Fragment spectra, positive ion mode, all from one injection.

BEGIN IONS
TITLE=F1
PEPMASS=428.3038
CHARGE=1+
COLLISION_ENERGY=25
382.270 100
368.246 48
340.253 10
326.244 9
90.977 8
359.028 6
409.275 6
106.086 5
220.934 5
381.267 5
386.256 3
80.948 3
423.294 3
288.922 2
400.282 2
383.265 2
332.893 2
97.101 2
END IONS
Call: Unassigned. It comes off at 249 s.

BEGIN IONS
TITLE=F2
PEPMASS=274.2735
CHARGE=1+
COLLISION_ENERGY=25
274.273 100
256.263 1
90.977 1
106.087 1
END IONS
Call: The ion is C16H36NO2+. It comes off at 249 s.
Fragment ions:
106.087 C4H12NO2+
256.263 C16H34NO+ (loss of H2O)
274.273 precursor
Candidates, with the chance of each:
0.30 Palmitic acid, CCCCCCCCCCCCCCCC(=O)O as [M+NH4]+
0.04 Lauryldiethanolamine, CCCCCCCCCCCCN(CCO)CCO as [M+H]+
0.66 something else

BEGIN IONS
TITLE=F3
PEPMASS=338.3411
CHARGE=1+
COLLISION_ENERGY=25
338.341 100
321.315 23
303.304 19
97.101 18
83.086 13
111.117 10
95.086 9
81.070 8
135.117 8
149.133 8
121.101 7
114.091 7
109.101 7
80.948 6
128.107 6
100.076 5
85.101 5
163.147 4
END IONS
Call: Likely formula C22H43NO ([M+H]+, ion C22H44NO+). It comes off at 249 s.
Fragment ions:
81.070 C6H9+
83.086 C6H11+
85.101 C6H13+
95.086 C7H11+
97.101 C7H13+
100.076 C5H10NO+
109.101 C8H13+
111.117 C8H15+
114.091 C6H12NO+
121.101 C9H13+
128.107 C7H14NO+
135.117 C10H15+
149.133 C11H17+
163.147 C12H19+
303.304 C22H39+ (loss of H2O + NH3)
321.315 C22H41O+ (loss of NH3)
338.341 precursor

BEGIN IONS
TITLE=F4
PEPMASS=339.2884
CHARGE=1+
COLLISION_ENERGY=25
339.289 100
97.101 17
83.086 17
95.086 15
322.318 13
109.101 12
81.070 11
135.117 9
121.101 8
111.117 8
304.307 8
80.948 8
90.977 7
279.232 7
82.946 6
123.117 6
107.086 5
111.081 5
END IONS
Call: The ion is C21H39O3+. It comes off at 252 s.
Fragment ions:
81.070 C6H9+
83.086 C6H11+
95.086 C7H11+
97.101 C7H13+
107.086 C8H11+
109.101 C8H13+
111.081 C7H11O+
111.117 C8H15+
121.101 C9H13+
123.117 C9H15+
135.117 C10H15+
279.232 C18H31O2+ (loss of C3H8O)
339.289 precursor

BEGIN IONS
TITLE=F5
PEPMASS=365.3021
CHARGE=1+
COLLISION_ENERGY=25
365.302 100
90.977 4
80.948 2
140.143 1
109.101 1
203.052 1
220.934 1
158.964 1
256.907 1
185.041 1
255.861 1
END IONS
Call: No confident match or formula. It comes off at 252 s.

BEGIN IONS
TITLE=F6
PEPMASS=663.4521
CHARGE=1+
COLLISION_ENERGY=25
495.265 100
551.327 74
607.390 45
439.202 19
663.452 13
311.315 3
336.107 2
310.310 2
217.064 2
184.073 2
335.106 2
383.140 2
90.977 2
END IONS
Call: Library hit: Tris(2,4-di-tert-butylphenyl)phosphate; C42H63O4P; [M+H]+; CC(C)(C)c1ccc(OP(=O)(Oc2ccc(C(C)(C)C)cc2C(C)(C)C)Oc2ccc(C(C)(C)C)cc2C(C)(C)C)c(C(C)(C)C)c1. Isomers are not excluded. It comes off at 252 s.
Fragment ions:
383.140 C22H24O4P+
439.202 C26H32O4P+
495.265 C30H40O4P+
551.327 C34H48O4P+
607.390 C38H56O4P+ (loss of C4H8)
663.452 precursor

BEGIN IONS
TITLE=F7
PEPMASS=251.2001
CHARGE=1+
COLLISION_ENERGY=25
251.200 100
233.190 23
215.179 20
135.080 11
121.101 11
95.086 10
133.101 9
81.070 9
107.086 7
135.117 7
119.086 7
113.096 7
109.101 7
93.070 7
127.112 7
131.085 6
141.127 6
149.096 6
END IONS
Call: The ion is C16H27O2+. It comes off at 254 s.
Fragment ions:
81.070 C6H9+
93.070 C7H9+
95.086 C7H11+
107.086 C8H11+
109.101 C8H13+
113.096 C7H13O+
119.086 C9H11+
121.101 C9H13+
127.112 C8H15O+
131.085 C10H11+
133.101 C10H13+
135.080 C9H11O+
135.117 C10H15+
141.127 C9H17O+
149.096 C10H13O+
215.179 C16H23+ (loss of 2 H2O)
233.190 C16H25O+ (loss of H2O)
251.200 precursor

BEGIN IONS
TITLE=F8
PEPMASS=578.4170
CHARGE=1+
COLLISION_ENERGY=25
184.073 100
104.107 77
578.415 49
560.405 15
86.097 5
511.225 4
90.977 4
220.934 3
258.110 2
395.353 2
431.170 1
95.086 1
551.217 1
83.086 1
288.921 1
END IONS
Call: LPC 22:1, C30H60NO7P, [M+H]+; lysophosphatidylcholine by its class-specific fragments. It comes off at 254 s.
Fragment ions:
86.097 C5H12N+
104.107 C5H14NO+
184.073 C5H15NO4P+
578.415 precursor

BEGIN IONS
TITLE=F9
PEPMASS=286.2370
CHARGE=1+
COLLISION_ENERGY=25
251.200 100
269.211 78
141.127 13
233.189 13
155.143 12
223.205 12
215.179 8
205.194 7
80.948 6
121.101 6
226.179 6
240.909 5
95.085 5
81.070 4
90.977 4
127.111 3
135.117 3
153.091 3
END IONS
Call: Likely formula C16H28O3 ([M+NH4]+, ion C16H32NO3+). It comes off at 255 s.
Fragment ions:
95.085 C7H11+
121.101 C9H13+
141.127 C9H17O+
155.143 C10H19O+
205.194 C15H25+ (loss of CH7NO3)
215.179 C16H23+ (loss of H9NO3)
223.205 C15H27O+ (loss of CH5NO2)
233.189 C16H25O+ (loss of 2 H2O + NH3)
251.200 C16H27O2+ (loss of H2O + NH3)
269.211 C16H29O3+ (loss of NH3)

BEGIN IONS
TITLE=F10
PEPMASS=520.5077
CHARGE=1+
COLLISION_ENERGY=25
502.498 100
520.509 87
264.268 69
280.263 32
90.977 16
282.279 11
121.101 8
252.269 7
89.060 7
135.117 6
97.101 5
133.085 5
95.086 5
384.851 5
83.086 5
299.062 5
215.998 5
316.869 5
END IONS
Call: [M+H-H2O]+ of Cer 18:1;O2/16:0, C34H67NO3 (rule-based lipid annotation). It comes off at 256 s.
Fragment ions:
83.086 C6H11+
95.086 C7H11+
97.101 C7H13+
121.101 C9H13+
135.117 C10H15+
252.269 C17H34N+
264.268 C18H34N+
280.263 C18H34NO+
282.279 C18H36NO+
502.498 C34H64NO+ (loss of H2O)
520.509 precursor

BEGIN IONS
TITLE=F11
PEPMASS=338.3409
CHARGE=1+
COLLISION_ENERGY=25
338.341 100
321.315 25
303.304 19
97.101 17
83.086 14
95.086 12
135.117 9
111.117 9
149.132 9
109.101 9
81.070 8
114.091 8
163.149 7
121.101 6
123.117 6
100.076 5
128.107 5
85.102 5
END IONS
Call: Likely formula C22H43NO ([M+H]+, ion C22H44NO+). It comes off at 257 s.
Fragment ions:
81.070 C6H9+
83.086 C6H11+
85.102 C6H13+
95.086 C7H11+
97.101 C7H13+
100.076 C5H10NO+
109.101 C8H13+
111.117 C8H15+
114.091 C6H12NO+
121.101 C9H13+
123.117 C9H15+
128.107 C7H14NO+
135.117 C10H15+
149.132 C11H17+
163.149 C12H19+
303.304 C22H39+ (loss of H2O + NH3)
321.315 C22H41O+ (loss of NH3)
338.341 precursor

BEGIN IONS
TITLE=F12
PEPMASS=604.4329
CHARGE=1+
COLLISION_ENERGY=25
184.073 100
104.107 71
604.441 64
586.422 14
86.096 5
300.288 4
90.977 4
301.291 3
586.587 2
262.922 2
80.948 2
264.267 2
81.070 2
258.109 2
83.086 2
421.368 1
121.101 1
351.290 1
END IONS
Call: LPC 24:2, C32H62NO7P, [M+H]+; lysophosphatidylcholine by its class-specific fragments. It comes off at 257 s.
Fragment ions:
86.096 C5H12N+
104.107 C5H14NO+
184.073 C5H15NO4P+
586.422 C32H61NO6P+ (loss of H2O)
604.441 precursor

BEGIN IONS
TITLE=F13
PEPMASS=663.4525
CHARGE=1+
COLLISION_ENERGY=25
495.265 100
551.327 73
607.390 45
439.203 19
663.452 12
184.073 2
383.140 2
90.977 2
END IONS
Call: Level 2: Tris(2,4-di-tert-butylphenyl)phosphate | C42H63O4P | [M+H]+ | CC(C)(C)c1ccc(OP(=O)(Oc2ccc(C(C)(C)C)cc2C(C)(C)C)Oc2ccc(C(C)(C)C)cc2C(C)(C)C)c(C(C)(C)C)c1. It comes off at 259 s.
Fragment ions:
383.140 C22H24O4P+
439.203 C26H32O4P+
495.265 C30H40O4P+
551.327 C34H48O4P+
607.390 C38H56O4P+ (loss of C4H8)
663.452 precursor

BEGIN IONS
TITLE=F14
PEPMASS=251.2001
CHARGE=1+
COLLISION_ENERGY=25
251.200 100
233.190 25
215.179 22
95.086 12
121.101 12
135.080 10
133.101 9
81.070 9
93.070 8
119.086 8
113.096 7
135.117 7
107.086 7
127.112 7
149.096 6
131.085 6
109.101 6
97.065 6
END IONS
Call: The ion is C16H27O2+. It comes off at 260 s.
Fragment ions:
81.070 C6H9+
93.070 C7H9+
95.086 C7H11+
97.065 C6H9O+
107.086 C8H11+
109.101 C8H13+
113.096 C7H13O+
119.086 C9H11+
121.101 C9H13+
127.112 C8H15O+
131.085 C10H11+
133.101 C10H13+
135.080 C9H11O+
135.117 C10H15+
149.096 C10H13O+
215.179 C16H23+ (loss of 2 H2O)
233.190 C16H25O+ (loss of H2O)
251.200 precursor

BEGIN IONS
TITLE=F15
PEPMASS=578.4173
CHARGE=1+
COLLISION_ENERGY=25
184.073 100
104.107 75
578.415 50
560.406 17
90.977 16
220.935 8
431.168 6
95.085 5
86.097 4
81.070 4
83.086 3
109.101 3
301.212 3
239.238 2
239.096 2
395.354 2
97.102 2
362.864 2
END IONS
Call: Level 3: LPC 22:1 | C30H60NO7P | [M+H]+. It comes off at 261 s.
Fragment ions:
86.097 C5H12N+
95.085 C7H11+
104.107 C5H14NO+
184.073 C5H15NO4P+
560.406 C30H59NO6P+ (loss of H2O)
578.415 precursor

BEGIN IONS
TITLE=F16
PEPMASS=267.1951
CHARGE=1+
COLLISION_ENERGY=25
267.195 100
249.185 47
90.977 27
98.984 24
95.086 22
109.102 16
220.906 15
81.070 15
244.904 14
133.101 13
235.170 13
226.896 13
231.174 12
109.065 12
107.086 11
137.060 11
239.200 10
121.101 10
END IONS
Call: The ion is C16H27O3+. It comes off at 262 s.
Fragment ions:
81.070 C6H9+
95.086 C7H11+
107.086 C8H11+
109.065 C7H9O+
109.102 C8H13+
121.101 C9H13+
133.101 C10H13+
137.060 C8H9O2+
231.174 C16H23O+ (loss of 2 H2O)
235.170 C15H23O2+ (loss of CH4O)
239.200 C15H27O2+ (loss of CO)
249.185 C16H25O2+ (loss of H2O)
267.195 precursor

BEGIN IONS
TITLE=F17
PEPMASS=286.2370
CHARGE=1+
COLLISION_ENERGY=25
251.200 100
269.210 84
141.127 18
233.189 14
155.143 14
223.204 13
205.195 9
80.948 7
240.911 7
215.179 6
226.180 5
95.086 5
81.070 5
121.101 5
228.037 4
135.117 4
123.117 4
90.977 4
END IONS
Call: Likely formula C16H28O3 ([M+NH4]+, ion C16H32NO3+). It comes off at 262 s.
Fragment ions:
81.070 C6H9+
95.086 C7H11+
121.101 C9H13+
141.127 C9H17O+
155.143 C10H19O+
205.195 C15H25+ (loss of CH7NO3)
215.179 C16H23+ (loss of H9NO3)
226.180 C13H24NO2+ (loss of C3H8O)
233.189 C16H25O+ (loss of 2 H2O + NH3)
251.200 C16H27O2+ (loss of H2O + NH3)
269.210 C16H29O3+ (loss of NH3)

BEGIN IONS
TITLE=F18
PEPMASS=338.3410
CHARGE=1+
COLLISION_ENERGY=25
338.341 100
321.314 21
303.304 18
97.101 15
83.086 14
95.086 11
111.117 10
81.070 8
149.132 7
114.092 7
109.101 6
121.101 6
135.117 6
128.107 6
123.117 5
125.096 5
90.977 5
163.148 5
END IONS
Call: Likely formula C22H43NO ([M+H]+, ion C22H44NO+). It comes off at 263 s.
Fragment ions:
81.070 C6H9+
83.086 C6H11+
95.086 C7H11+
97.101 C7H13+
109.101 C8H13+
111.117 C8H15+
114.092 C6H12NO+
121.101 C9H13+
123.117 C9H15+
125.096 C8H13O+
128.107 C7H14NO+
135.117 C10H15+
149.132 C11H17+
163.148 C12H19+
303.304 C22H39+ (loss of H2O + NH3)
321.314 C22H41O+ (loss of NH3)
338.341 precursor

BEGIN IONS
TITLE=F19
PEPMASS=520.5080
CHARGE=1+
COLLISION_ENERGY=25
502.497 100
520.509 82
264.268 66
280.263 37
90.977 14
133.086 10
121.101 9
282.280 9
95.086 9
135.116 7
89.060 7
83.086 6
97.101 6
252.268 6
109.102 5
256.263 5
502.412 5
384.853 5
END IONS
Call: [M+H-H2O]+ of Cer 18:1;O2/16:0, C34H67NO3 (rule-based lipid annotation). Double-bond positions are not determined. It comes off at 263 s.
Fragment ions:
83.086 C6H11+
95.086 C7H11+
97.101 C7H13+
109.102 C8H13+
121.101 C9H13+
135.116 C10H15+
252.268 C17H34N+
256.263 C16H34NO+
264.268 C18H34N+
280.263 C18H34NO+
282.280 C18H36NO+
502.497 C34H64NO+ (loss of H2O)
520.509 precursor

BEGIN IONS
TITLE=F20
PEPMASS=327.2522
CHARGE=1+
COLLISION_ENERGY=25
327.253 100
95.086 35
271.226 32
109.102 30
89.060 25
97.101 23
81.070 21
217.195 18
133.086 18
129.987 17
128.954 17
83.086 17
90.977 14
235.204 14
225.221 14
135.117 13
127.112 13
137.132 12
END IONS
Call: The ion is C19H35O4+. It comes off at 264 s.
Fragment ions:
81.070 C6H9+
83.086 C6H11+
95.086 C7H11+
97.101 C7H13+
109.102 C8H13+
127.112 C8H15O+
135.117 C10H15+
137.132 C10H17+
217.195 C16H25+
225.221 C15H29O+
271.226 C16H31O3+ (loss of C3H4O)
327.253 precursor

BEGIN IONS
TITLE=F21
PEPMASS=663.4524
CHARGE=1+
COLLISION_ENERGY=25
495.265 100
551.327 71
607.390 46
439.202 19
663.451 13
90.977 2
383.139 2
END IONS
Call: Putatively Tris(2,4-di-tert-butylphenyl)phosphate (C42H63O4P, [M+H]+): CC(C)(C)c1ccc(OP(=O)(Oc2ccc(C(C)(C)C)cc2C(C)(C)C)Oc2ccc(C(C)(C)C)cc2C(C)(C)C)c(C(C)(C)C)c1. It comes off at 265 s.
Fragment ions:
439.202 C26H32O4P+
495.265 C30H40O4P+
551.327 C34H48O4P+
607.390 C38H56O4P+ (loss of C4H8)
663.451 precursor

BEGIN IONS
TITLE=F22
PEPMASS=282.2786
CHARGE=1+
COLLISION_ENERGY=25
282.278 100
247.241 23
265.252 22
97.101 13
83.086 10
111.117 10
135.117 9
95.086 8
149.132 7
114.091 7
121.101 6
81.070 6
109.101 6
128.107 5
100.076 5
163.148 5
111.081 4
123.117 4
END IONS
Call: The ion is C18H36NO+. May be an in-source fragment. It comes off at 266 s.
Fragment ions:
81.070 C6H9+
83.086 C6H11+
95.086 C7H11+
97.101 C7H13+
100.076 C5H10NO+
109.101 C8H13+
111.081 C7H11O+
111.117 C8H15+
114.091 C6H12NO+
121.101 C9H13+
123.117 C9H15+
128.107 C7H14NO+
135.117 C10H15+
149.132 C11H17+
247.241 C18H31+ (loss of H2O + NH3)
265.252 C18H33O+ (loss of NH3)
282.278 precursor

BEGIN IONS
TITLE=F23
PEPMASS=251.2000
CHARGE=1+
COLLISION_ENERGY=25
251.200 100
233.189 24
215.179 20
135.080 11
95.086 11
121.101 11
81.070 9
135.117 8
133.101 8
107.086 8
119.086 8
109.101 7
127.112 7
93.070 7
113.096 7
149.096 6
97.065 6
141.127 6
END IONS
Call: The ion is C16H27O2+. It comes off at 267 s.
Fragment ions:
81.070 C6H9+
93.070 C7H9+
95.086 C7H11+
97.065 C6H9O+
107.086 C8H11+
109.101 C8H13+
113.096 C7H13O+
119.086 C9H11+
121.101 C9H13+
127.112 C8H15O+
133.101 C10H13+
135.080 C9H11O+
135.117 C10H15+
141.127 C9H17O+
149.096 C10H13O+
215.179 C16H23+ (loss of 2 H2O)
233.189 C16H25O+ (loss of H2O)
251.200 precursor

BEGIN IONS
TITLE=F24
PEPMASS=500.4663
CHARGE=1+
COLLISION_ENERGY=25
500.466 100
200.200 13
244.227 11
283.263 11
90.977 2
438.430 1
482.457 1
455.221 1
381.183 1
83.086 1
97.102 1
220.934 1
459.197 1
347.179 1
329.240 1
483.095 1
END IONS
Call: Ion formula probably C30H62NO4+. It comes off at 267 s.
Fragment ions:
83.086 C6H11+
97.102 C7H13+
200.200 C12H26NO+
244.227 C14H30NO2+
283.263 C18H35O2+
438.430 C28H56NO2+ (loss of C2H6O2)
482.457 C30H60NO3+ (loss of H2O)
500.466 precursor

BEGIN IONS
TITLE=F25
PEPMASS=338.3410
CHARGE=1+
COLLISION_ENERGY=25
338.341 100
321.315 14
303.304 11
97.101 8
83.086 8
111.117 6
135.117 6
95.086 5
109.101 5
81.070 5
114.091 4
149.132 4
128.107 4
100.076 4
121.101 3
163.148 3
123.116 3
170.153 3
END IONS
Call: Likely formula C22H43NO ([M+H]+, ion C22H44NO+). It comes off at 269 s.
Fragment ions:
81.070 C6H9+
83.086 C6H11+
95.086 C7H11+
97.101 C7H13+
100.076 C5H10NO+
109.101 C8H13+
111.117 C8H15+
114.091 C6H12NO+
121.101 C9H13+
123.116 C9H15+
128.107 C7H14NO+
135.117 C10H15+
149.132 C11H17+
163.148 C12H19+
170.153 C10H20NO+
321.315 C22H41O+ (loss of NH3)
338.341 precursor

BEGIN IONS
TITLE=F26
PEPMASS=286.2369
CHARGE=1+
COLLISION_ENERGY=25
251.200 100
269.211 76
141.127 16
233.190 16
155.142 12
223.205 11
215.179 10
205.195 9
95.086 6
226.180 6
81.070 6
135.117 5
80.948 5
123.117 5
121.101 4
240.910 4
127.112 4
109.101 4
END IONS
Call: Likely formula C16H28O3 ([M+NH4]+, ion C16H32NO3+). It comes off at 270 s.
Fragment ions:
81.070 C6H9+
95.086 C7H11+
121.101 C9H13+
123.117 C9H15+
135.117 C10H15+
141.127 C9H17O+
155.142 C10H19O+
205.195 C15H25+ (loss of CH7NO3)
215.179 C16H23+ (loss of H9NO3)
223.205 C15H27O+ (loss of CH5NO2)
226.180 C13H24NO2+ (loss of C3H8O)
233.190 C16H25O+ (loss of 2 H2O + NH3)
251.200 C16H27O2+ (loss of H2O + NH3)
269.211 C16H29O3+ (loss of NH3)

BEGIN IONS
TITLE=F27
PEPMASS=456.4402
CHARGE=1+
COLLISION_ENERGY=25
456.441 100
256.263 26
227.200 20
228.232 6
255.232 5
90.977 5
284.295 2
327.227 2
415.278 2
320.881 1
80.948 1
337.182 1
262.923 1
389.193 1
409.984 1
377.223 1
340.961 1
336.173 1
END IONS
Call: The ion is C28H58NO3+. It comes off at 270 s.
Fragment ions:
227.200 C14H27O2+
228.232 C14H30NO+
255.232 C16H31O2+
256.263 C16H34NO+
284.295 C18H38NO+
456.441 precursor

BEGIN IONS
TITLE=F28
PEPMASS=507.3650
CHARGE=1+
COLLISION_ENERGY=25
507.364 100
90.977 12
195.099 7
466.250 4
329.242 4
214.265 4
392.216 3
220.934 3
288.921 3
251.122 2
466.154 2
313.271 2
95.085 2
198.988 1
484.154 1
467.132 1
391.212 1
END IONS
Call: Not annotated. It comes off at 271 s.

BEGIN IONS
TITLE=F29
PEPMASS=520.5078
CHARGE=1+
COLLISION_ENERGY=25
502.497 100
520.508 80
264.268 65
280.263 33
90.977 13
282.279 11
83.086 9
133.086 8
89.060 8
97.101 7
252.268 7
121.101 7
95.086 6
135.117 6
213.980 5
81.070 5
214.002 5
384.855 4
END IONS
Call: Cer 18:1;O2/16:0, C34H67NO3, [M+H-H2O]+; ceramide by its class-specific fragments. It comes off at 271 s.
Fragment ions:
81.070 C6H9+
83.086 C6H11+
95.086 C7H11+
97.101 C7H13+
121.101 C9H13+
135.117 C10H15+
252.268 C17H34N+
264.268 C18H34N+
282.279 C18H36NO+
502.497 C34H64NO+ (loss of H2O)
520.508 precursor

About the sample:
Species: Homo sapiens
Instrument: ABI Sciex 6600 TripleTOF
Study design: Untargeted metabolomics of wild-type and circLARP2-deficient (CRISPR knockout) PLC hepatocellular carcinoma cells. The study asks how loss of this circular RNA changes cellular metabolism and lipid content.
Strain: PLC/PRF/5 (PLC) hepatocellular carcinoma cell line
Material: Cultured cells
Genotype: circLARP2 knockout
Sample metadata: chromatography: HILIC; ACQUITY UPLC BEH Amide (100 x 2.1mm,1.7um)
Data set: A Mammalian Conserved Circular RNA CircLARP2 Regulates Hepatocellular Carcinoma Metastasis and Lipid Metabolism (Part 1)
